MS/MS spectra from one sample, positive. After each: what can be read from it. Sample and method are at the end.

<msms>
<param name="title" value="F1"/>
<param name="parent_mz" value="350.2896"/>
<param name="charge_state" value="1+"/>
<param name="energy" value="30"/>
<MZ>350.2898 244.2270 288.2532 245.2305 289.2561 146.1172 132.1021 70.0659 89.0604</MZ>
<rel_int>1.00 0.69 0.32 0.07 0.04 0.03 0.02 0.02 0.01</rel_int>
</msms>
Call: The ion is C18H40NO5+. RT = 604 s

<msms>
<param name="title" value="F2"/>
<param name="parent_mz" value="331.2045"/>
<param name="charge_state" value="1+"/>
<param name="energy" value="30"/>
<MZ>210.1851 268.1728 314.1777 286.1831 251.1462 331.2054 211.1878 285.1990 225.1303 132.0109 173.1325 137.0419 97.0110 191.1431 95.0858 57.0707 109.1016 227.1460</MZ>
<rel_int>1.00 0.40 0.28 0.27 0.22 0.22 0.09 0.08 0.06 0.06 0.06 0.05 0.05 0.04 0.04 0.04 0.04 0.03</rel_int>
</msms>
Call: The ion is C16H31N2O3S+. Likely class: Carboxylic acids and derivatives. RT = 602 s

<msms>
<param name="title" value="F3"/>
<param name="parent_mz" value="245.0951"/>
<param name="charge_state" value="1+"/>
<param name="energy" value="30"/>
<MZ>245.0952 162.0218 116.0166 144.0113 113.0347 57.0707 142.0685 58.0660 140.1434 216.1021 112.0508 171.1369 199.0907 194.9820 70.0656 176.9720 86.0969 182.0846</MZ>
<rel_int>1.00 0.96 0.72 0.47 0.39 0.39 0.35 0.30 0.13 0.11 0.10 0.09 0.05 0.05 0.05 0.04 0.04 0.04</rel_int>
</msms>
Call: Tentative composition C10H17N2O3S+. RT = 601 s

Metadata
Organism or sample type: Mus musculus
Acquired on: Thermo Q Exactive Orbitrap
Strain: C57BL/6
Treatment: unilateral ischemia-reperfusion (UIR)
Time: day 21 after surgery
Method: positive mode
Material: kidney
Run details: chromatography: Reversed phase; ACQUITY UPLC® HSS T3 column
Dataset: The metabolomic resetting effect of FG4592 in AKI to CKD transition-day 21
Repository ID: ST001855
